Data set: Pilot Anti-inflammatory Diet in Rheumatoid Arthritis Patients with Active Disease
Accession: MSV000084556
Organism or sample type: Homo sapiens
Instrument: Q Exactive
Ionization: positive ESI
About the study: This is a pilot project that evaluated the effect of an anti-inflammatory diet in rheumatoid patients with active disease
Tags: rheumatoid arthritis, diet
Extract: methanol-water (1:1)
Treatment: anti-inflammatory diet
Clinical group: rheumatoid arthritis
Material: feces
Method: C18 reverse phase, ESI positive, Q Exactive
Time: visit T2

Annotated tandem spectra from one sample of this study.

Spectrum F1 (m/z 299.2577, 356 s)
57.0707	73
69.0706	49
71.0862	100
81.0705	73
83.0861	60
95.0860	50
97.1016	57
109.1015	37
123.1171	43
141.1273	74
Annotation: Ion formula C18H35O3+; adduct and structure open. Estimated probability 1.00.
Peaks: m/z 141.1273 C9H17O+ | m/z 123.1171 C9H15+ | m/z 109.1015 C8H13+ | m/z 97.1016 C7H13+ | m/z 95.0860 C7H11+ | m/z 83.0861 C6H11+ | m/z 81.0705 C6H9+ | m/z 71.0862 C5H11+ | m/z 69.0706 C5H9+ | m/z 57.0707 C4H9+

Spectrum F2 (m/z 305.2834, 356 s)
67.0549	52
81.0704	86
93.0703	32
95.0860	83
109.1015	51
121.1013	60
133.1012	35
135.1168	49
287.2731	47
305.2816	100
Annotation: No confident match or formula.

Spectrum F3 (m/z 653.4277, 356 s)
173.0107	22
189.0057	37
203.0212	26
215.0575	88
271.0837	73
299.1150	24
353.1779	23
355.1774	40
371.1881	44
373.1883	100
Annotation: No confident match or formula.

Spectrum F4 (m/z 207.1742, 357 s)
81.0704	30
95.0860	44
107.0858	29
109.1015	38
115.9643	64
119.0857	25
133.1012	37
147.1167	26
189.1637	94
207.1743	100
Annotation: Ion formula C14H23O+; adduct and structure open. Estimated probability 1.00.
Peaks: m/z 207.1743 C14H23O+ (precursor) | m/z 189.1637 C14H21+ | m/z 147.1167 C11H15+ | m/z 133.1012 C10H13+ | m/z 119.0857 C9H11+ | m/z 109.1015 C8H13+ | m/z 107.0858 C8H11+ | m/z 95.0860 C7H11+ | m/z 81.0704 C6H9+

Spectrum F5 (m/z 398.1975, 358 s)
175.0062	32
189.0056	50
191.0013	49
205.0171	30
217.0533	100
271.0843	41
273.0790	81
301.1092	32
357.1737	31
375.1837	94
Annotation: Unassigned.

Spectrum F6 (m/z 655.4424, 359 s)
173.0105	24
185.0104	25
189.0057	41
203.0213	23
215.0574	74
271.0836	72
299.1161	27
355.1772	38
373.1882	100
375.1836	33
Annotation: Unknown.

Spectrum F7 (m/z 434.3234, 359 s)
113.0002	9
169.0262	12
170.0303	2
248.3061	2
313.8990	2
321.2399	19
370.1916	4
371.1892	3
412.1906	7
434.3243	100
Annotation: Ion C24H45NNaO4+, likely [M+Na]+ of C24H45NO4; structure open. Class: Carboxylic acids and derivatives. This ion alone may not settle the call. Estimated probability 0.90.
Peaks: m/z 434.3243 C24H45NNaO4+ (precursor) | m/z 321.2399 C18H34NaO3+

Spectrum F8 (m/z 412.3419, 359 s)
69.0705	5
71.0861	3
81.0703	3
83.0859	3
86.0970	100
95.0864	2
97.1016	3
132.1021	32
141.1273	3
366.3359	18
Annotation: Level 3: related to the [M+H]+ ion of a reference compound, CCCCCCCCCCCCCCC(=O)NC(CC(C)C)C(=O)O, with +C3H4O (+56.0262 Da). Likely C24H45NO4, observed as [M+H]+. Treat the relationship as a lead only.
Peaks: m/z 366.3359 C23H44NO2+ | m/z 141.1273 C9H17O+ | m/z 132.1021 C6H14NO2+ | m/z 97.1016 C7H13+ | m/z 95.0864 C7H11+ | m/z 86.0970 C5H12N+ | m/z 83.0859 C6H11+ | m/z 81.0703 C6H9+ | m/z 71.0861 C5H11+ | m/z 69.0705 C5H9+

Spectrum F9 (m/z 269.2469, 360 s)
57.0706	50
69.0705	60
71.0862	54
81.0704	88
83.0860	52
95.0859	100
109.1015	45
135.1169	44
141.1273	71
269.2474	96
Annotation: Ion formula C17H33O2+; adduct and structure open. Estimated probability 1.00.
Peaks: m/z 269.2474 C17H33O2+ (precursor) | m/z 141.1273 C9H17O+ | m/z 135.1169 C10H15+ | m/z 109.1015 C8H13+ | m/z 95.0859 C7H11+ | m/z 83.0860 C6H11+ | m/z 81.0704 C6H9+ | m/z 71.0862 C5H11+ | m/z 69.0705 C5H9+ | m/z 57.0706 C4H9+

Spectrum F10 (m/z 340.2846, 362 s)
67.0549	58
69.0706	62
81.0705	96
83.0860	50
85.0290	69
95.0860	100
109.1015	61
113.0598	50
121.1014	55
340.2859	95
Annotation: Ion formula C20H38NO3+; adduct and structure open. Estimated probability 1.00.
Peaks: m/z 340.2859 C20H38NO3+ (precursor) | m/z 121.1014 C9H13+ | m/z 113.0598 C6H9O2+ | m/z 109.1015 C8H13+ | m/z 95.0860 C7H11+ | m/z 85.0290 C4H5O2+ | m/z 83.0860 C6H11+ | m/z 81.0705 C6H9+ | m/z 69.0706 C5H9+ | m/z 67.0549 C5H7+

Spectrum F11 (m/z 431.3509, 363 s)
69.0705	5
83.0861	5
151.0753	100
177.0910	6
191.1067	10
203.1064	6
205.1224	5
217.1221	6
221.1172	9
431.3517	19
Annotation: Ion formula C28H47O3+; adduct and structure open. Estimated probability 1.00.
Peaks: m/z 431.3517 C28H47O3+ (precursor) | m/z 221.1172 C13H17O3+ | m/z 217.1221 C14H17O2+ | m/z 205.1224 C13H17O2+ | m/z 203.1064 C13H15O2+ | m/z 191.1067 C12H15O2+ | m/z 177.0910 C11H13O2+ | m/z 151.0753 C9H11O2+ | m/z 83.0861 C6H11+ | m/z 69.0705 C5H9+

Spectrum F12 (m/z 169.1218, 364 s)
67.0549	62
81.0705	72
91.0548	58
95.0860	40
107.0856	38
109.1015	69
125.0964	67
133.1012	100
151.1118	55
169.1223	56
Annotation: Ion formula C10H17O2+; adduct and structure open. Estimated probability 1.00.
Peaks: m/z 169.1223 C10H17O2+ (precursor) | m/z 151.1118 C10H15O+ | m/z 133.1012 C10H13+ | m/z 125.0964 C8H13O+ | m/z 109.1015 C8H13+ | m/z 107.0856 C8H11+ | m/z 95.0860 C7H11+ | m/z 91.0548 C7H7+ | m/z 81.0705 C6H9+ | m/z 67.0549 C5H7+

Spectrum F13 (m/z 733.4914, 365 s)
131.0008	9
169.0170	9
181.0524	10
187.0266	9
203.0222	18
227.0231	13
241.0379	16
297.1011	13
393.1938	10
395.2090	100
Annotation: Unassigned.

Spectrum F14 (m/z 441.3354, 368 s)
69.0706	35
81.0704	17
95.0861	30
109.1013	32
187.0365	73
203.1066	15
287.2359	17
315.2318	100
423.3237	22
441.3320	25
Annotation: Ion formula C29H45O3+; adduct and structure open. Estimated probability 0.97.
Peaks: m/z 441.3320 C29H45O3+ (precursor) | m/z 315.2318 C21H31O2+ | m/z 203.1066 C13H15O2+ | m/z 109.1013 C8H13+ | m/z 95.0861 C7H11+ | m/z 81.0704 C6H9+ | m/z 69.0706 C5H9+

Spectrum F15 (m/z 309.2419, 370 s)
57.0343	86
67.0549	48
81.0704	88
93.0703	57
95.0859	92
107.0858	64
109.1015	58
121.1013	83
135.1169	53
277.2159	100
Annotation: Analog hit: FA 18:1;O methyl ester | [M+H-H2O]+ | delta +13.9793 | +O -H2. That gives C19H33O3+. The link is tentative.
Peaks: m/z 277.2159 C18H29O2+ | m/z 135.1169 C10H15+ | m/z 121.1013 C9H13+ | m/z 109.1015 C8H13+ | m/z 107.0858 C8H11+ | m/z 95.0859 C7H11+ | m/z 93.0703 C7H9+ | m/z 81.0704 C6H9+ | m/z 67.0549 C5H7+

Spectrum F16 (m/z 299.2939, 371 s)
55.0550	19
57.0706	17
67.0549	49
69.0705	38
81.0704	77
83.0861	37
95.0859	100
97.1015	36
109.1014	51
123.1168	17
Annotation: Ion C19H39O2+, likely [M+H]+ of C19H38O2; structure open. Estimated probability 0.86.
Peaks: m/z 123.1168 C9H15+ | m/z 109.1014 C8H13+ | m/z 97.1015 C7H13+ | m/z 95.0859 C7H11+ | m/z 83.0861 C6H11+ | m/z 81.0704 C6H9+ | m/z 69.0705 C5H9+ | m/z 67.0549 C5H7+ | m/z 57.0706 C4H9+ | m/z 55.0550 C4H7+
Chance of each structure for C19H38O2 [M+H]+: nonadec-10-ene-1,2-diol, CCCCCCCCC=CCCCCCCCC(O)CO: 0.07 | 10-hydroxynonadecan-2-one, CCCCCCCCCC(O)CCCCCCCC(C)=O: 0.05 | something else: 0.88

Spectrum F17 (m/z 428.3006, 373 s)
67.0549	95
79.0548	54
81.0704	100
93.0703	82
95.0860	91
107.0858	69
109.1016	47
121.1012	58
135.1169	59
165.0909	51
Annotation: Ion C23H42NO6+, likely [M+NH4]+ of C23H38O6; structure open. Class: Fatty Acyls. Estimated probability 0.98.
Peaks: m/z 165.0909 C10H13O2+ | m/z 135.1169 C10H15+ | m/z 121.1012 C9H13+ | m/z 109.1016 C8H13+ | m/z 107.0858 C8H11+ | m/z 95.0860 C7H11+ | m/z 93.0703 C7H9+ | m/z 81.0704 C6H9+ | m/z 79.0548 C6H7+ | m/z 67.0549 C5H7+

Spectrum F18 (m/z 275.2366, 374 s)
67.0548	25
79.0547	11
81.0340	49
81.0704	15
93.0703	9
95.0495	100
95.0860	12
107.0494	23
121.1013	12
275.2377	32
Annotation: Ion formula C19H31O+; adduct and structure open. Estimated probability 0.99.
Peaks: m/z 275.2377 C19H31O+ (precursor) | m/z 121.1013 C9H13+ | m/z 107.0494 C7H7O+ | m/z 95.0860 C7H11+ | m/z 95.0495 C6H7O+ | m/z 93.0703 C7H9+ | m/z 81.0704 C6H9+ | m/z 81.0340 C5H5O+ | m/z 79.0547 C6H7+ | m/z 67.0548 C5H7+

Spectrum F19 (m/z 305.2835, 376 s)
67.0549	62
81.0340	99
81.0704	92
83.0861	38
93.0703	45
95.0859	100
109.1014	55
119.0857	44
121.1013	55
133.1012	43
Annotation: No confident match or formula.

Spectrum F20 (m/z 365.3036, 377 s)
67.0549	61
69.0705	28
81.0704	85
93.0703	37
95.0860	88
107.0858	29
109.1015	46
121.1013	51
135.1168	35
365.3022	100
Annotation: Not annotated.

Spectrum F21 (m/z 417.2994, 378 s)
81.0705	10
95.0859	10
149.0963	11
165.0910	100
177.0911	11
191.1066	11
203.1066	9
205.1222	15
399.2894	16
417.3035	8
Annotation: Ion formula C26H41O4+; adduct and structure open. Class: Prenol lipids. Estimated probability 1.00.
Peaks: m/z 417.3035 C26H41O4+ (precursor) | m/z 399.2894 C26H39O3+ | m/z 205.1222 C13H17O2+ | m/z 203.1066 C13H15O2+ | m/z 191.1066 C12H15O2+ | m/z 177.0911 C11H13O2+ | m/z 165.0910 C10H13O2+ | m/z 149.0963 C10H13O+ | m/z 95.0859 C7H11+ | m/z 81.0705 C6H9+

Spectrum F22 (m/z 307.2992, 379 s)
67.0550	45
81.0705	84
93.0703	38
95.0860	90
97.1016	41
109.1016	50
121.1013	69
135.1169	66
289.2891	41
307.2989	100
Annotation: Ion formula C21H39O+; adduct and structure open. Estimated probability 0.99.
Peaks: m/z 307.2989 C21H39O+ (precursor) | m/z 289.2891 C21H37+ | m/z 135.1169 C10H15+ | m/z 121.1013 C9H13+ | m/z 109.1016 C8H13+ | m/z 97.1016 C7H13+ | m/z 95.0860 C7H11+ | m/z 93.0703 C7H9+ | m/z 81.0705 C6H9+ | m/z 67.0550 C5H7+

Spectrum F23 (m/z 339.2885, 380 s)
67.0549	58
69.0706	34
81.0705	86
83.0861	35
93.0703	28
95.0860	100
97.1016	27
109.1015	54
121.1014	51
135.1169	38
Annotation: Ion C21H39O3+, likely [M+H-H2O]+ of C21H40O4; structure open. Class: Glycerolipids. Estimated probability 0.96.
Peaks: m/z 135.1169 C10H15+ | m/z 121.1014 C9H13+ | m/z 109.1015 C8H13+ | m/z 97.1016 C7H13+ | m/z 95.0860 C7H11+ | m/z 93.0703 C7H9+ | m/z 83.0861 C6H11+ | m/z 81.0705 C6H9+ | m/z 69.0706 C5H9+ | m/z 67.0549 C5H7+

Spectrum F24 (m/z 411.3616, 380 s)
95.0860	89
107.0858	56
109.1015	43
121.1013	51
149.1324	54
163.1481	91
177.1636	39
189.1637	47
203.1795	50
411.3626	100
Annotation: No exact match. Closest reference: Katonic acid methyl ester, COC(=O)C1(C)CCC2(C)CCC3(C)C(=CCC4C5(C)CCC(O)C(C)(C)C5CCC43C)C2C1 ([M+H-H2O]+ 453.3727), shifted by -42.0106 (-C2H2O). Ion formula C29H47O+. The formula is firmer than the structure.
Peaks: m/z 411.3626 C29H47O+ (precursor) | m/z 203.1795 C15H23+ | m/z 189.1637 C14H21+ | m/z 177.1636 C13H21+ | m/z 163.1481 C12H19+ | m/z 149.1324 C11H17+ | m/z 121.1013 C9H13+ | m/z 109.1015 C8H13+ | m/z 107.0858 C8H11+ | m/z 95.0860 C7H11+

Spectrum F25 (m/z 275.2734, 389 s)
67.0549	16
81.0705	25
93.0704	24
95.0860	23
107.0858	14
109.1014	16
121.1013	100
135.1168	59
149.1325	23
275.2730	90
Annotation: Ion formula C20H35+; adduct and structure open. Estimated probability 1.00.
Peaks: m/z 275.2730 C20H35+ (precursor) | m/z 149.1325 C11H17+ | m/z 135.1168 C10H15+ | m/z 121.1013 C9H13+ | m/z 109.1014 C8H13+ | m/z 107.0858 C8H11+ | m/z 95.0860 C7H11+ | m/z 93.0704 C7H9+ | m/z 81.0705 C6H9+ | m/z 67.0549 C5H7+

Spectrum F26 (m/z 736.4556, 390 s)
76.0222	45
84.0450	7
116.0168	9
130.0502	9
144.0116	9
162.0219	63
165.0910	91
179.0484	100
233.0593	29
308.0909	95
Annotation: Ion formula C39H66N3O8S+; adduct and structure open. Estimated probability 0.96.
Peaks: m/z 179.0484 C5H11N2O3S+ | m/z 165.0910 C10H13O2+ | m/z 162.0219 C5H8NO3S+ | m/z 144.0116 C5H6NO2S+ | m/z 130.0502 C5H8NO3+ | m/z 116.0168 C4H6NOS+ | m/z 84.0450 C4H6NO+ | m/z 76.0222 C2H6NS+

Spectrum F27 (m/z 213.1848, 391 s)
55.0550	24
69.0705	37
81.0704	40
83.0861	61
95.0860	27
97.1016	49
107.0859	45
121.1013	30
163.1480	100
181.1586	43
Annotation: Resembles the [M+H-H2O]+ spectrum of 12-Hydroxy lauric acid (O=C(O)CCCCCCCCCCCO, m/z 199.1693); the precursor differs by +CH2. That gives C13H25O2+. Reads as one more CH2 (methylated form or homolog).
Peaks: m/z 181.1586 C12H21O+ | m/z 163.1480 C12H19+ | m/z 107.0859 C8H11+ | m/z 97.1016 C7H13+ | m/z 95.0860 C7H11+ | m/z 83.0861 C6H11+ | m/z 81.0704 C6H9+ | m/z 69.0705 C5H9+ | m/z 55.0550 C4H7+

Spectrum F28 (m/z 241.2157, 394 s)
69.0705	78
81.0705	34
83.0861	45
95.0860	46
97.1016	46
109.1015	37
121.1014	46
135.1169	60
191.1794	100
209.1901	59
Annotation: Ion C15H29O2+, likely [M+H]+ of C15H28O2; structure open. Estimated probability 0.77.
Peaks: m/z 209.1901 C14H25O+ | m/z 191.1794 C14H23+ | m/z 121.1014 C9H13+ | m/z 109.1015 C8H13+ | m/z 97.1016 C7H13+ | m/z 95.0860 C7H11+ | m/z 83.0861 C6H11+ | m/z 81.0705 C6H9+ | m/z 69.0705 C5H9+

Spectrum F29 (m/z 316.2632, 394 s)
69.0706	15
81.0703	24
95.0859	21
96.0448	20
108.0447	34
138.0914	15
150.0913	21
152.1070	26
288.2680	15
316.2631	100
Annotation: Ion formula probably C21H34NO+. Estimated probability 0.70.
Peaks: m/z 316.2631 C21H34NO+ (precursor) | m/z 288.2680 C20H34N+ | m/z 152.1070 C9H14NO+ | m/z 150.0913 C9H12NO+ | m/z 138.0914 C8H12NO+ | m/z 108.0447 C6H6NO+ | m/z 96.0448 C5H6NO+ | m/z 95.0859 C7H11+ | m/z 81.0703 C6H9+ | m/z 69.0706 C5H9+

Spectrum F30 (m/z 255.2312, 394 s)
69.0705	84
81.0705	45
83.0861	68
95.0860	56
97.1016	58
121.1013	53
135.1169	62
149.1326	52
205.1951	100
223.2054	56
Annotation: Ion C16H31O2+, likely [M+H]+ of C16H30O2; structure open. Class: Fatty Acyls. Estimated probability 0.70.
Peaks: m/z 223.2054 C15H27O+ | m/z 205.1951 C15H25+ | m/z 135.1169 C10H15+ | m/z 121.1013 C9H13+ | m/z 97.1016 C7H13+ | m/z 95.0860 C7H11+ | m/z 83.0861 C6H11+ | m/z 81.0705 C6H9+ | m/z 69.0705 C5H9+
Chance of each structure for C16H32O3 [M+H-H2O]+: methyl 10-hydroxypentadecanoate, CCCCCC(O)CCCCCCCCC(=O)OC: 0.06 | methyl 8-hydroxypentadecanoate, CCCCCCCC(O)CCCCCCC(=O)OC: 0.05 | methyl 7-hydroxypentadecanoate, CCCCCCCCC(O)CCCCCC(=O)OC: 0.05 | methyl 9-hydroxypentadecanoate, CCCCCCC(O)CCCCCCCC(=O)OC: 0.05 | something else: 0.79

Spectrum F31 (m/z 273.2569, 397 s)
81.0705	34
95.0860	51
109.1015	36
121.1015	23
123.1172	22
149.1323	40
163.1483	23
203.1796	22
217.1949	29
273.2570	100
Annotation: Ion formula C20H33+; adduct and structure open. Estimated probability 1.00.
Peaks: m/z 273.2570 C20H33+ (precursor) | m/z 217.1949 C16H25+ | m/z 203.1796 C15H23+ | m/z 163.1483 C12H19+ | m/z 149.1323 C11H17+ | m/z 123.1172 C9H15+ | m/z 121.1015 C9H13+ | m/z 109.1015 C8H13+ | m/z 95.0860 C7H11+ | m/z 81.0705 C6H9+

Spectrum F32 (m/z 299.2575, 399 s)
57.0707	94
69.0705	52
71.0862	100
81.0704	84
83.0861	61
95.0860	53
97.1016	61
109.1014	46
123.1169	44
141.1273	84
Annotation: Ion formula C18H35O3+; adduct and structure open. Class: Fatty Acyls. Estimated probability 1.00.
Peaks: m/z 141.1273 C9H17O+ | m/z 123.1169 C9H15+ | m/z 109.1014 C8H13+ | m/z 97.1016 C7H13+ | m/z 95.0860 C7H11+ | m/z 83.0861 C6H11+ | m/z 81.0704 C6H9+ | m/z 71.0862 C5H11+ | m/z 69.0705 C5H9+ | m/z 57.0707 C4H9+

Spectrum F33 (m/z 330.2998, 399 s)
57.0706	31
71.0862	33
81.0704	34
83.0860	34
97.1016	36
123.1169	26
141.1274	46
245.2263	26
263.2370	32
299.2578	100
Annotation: Ion formula C19H40NO3+; adduct and structure open. Estimated probability 1.00.
Peaks: m/z 299.2578 C18H35O3+ | m/z 263.2370 C18H31O+ | m/z 245.2263 C18H29+ | m/z 141.1274 C9H17O+ | m/z 123.1169 C9H15+ | m/z 97.1016 C7H13+ | m/z 83.0860 C6H11+ | m/z 81.0704 C6H9+ | m/z 71.0862 C5H11+ | m/z 57.0706 C4H9+

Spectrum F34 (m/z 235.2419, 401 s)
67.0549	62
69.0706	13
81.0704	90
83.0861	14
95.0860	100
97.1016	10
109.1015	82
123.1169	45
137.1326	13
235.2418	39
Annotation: Ion formula C17H31+; adduct and structure open. Estimated probability 1.00.
Peaks: m/z 235.2418 C17H31+ (precursor) | m/z 137.1326 C10H17+ | m/z 123.1169 C9H15+ | m/z 109.1015 C8H13+ | m/z 97.1016 C7H13+ | m/z 95.0860 C7H11+ | m/z 83.0861 C6H11+ | m/z 81.0704 C6H9+ | m/z 69.0706 C5H9+ | m/z 67.0549 C5H7+
Chance of each structure: heptadeca-8,10-dien-7-ol, CCCCCCC=CC=CC(O)CCCCCC as [M+H-H2O]+: 0.07 | heptadeca-9,11-dien-8-ol, CCCCCC=CC=CC(O)CCCCCCC as [M+H-H2O]+: 0.07 | heptadeca-7,9-dien-6-ol, CCCCCCCC=CC=CC(O)CCCCC as [M+H-H2O]+: 0.07 | 3Z,6Z,9Z-Heptadecatriene, CCC=CCC=CCC=CCCCCCCC as [M+H]+: 0.07 | something else: 0.72

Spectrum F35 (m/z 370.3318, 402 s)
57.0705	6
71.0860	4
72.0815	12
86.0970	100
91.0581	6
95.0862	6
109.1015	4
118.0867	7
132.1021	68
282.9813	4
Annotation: Ion C22H44NO3+, likely [M+H]+ of C22H43NO3; structure open. Class: Carboxylic acids and derivatives. Estimated probability 0.99.
Peaks: m/z 132.1021 C6H14NO2+ | m/z 118.0867 C5H12NO2+ | m/z 95.0862 C7H11+ | m/z 86.0970 C5H12N+ | m/z 72.0815 C4H10N+ | m/z 57.0705 C4H9+
Chance of each structure for C22H43NO3 [M+H]+: Leu-C16:0, CCCCCCCCCCCCCCCC(=O)NC(CC(C)C)C(=O)O: 0.30 | N-Palmitoyl isoleucine, CCCCCCCCCCCCCCCC(=O)NC(C(=O)O)C(C)CC: 0.09 | something else: 0.61

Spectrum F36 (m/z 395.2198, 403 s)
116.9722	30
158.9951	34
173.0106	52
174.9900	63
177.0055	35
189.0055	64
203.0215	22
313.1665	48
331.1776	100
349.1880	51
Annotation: No annotation.

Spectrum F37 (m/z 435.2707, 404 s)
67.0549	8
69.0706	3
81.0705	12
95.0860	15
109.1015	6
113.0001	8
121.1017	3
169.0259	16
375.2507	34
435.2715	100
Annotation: Ion C23H40NaO6+, likely [M+Na]+ of C23H40O6; structure open. Estimated probability 0.95.
Peaks: m/z 435.2715 C23H40NaO6+ (precursor) | m/z 375.2507 C21H36NaO4+ | m/z 121.1017 C9H13+ | m/z 109.1015 C8H13+ | m/z 95.0860 C7H11+ | m/z 81.0705 C6H9+ | m/z 69.0706 C5H9+ | m/z 67.0549 C5H7+
Chance of each structure for C23H40O6 [M+Na]+: 2,4-diacetyloxyheptadec-16-enyl acetate, C=CCCCCCCCCCCCC(CC(COC(C)=O)OC(C)=O)OC(C)=O: 0.24 | something else: 0.76

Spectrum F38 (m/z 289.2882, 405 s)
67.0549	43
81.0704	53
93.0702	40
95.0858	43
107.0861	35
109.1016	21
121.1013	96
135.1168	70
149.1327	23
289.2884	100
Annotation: Ion formula C21H37+; adduct and structure open. Estimated probability 1.00.
Peaks: m/z 289.2884 C21H37+ (precursor) | m/z 149.1327 C11H17+ | m/z 135.1168 C10H15+ | m/z 121.1013 C9H13+ | m/z 109.1016 C8H13+ | m/z 107.0861 C8H11+ | m/z 95.0858 C7H11+ | m/z 93.0702 C7H9+ | m/z 81.0704 C6H9+ | m/z 67.0549 C5H7+
Chance of each structure for C21H38O [M+H-H2O]+: 2-ethyl-3-[(2Z,5Z)-heptadeca-2,5-dienyl]oxirane, CCCCCCCCCCCC=CCC=CCC1OC1CC: 0.07 | CCC=CCC=CCC=CC(O)CCCCCCCCCC (in silico): 0.06 | 14-methylicos-3-en-1-yn-5-ol, C#CC=CC(O)CCCCCCCCC(C)CCCCCC: 0.04 | 19-methylicos-3-en-1-yn-5-ol, C#CC=CC(O)CCCCCCCCCCCCCC(C)C: 0.03 | something else: 0.80
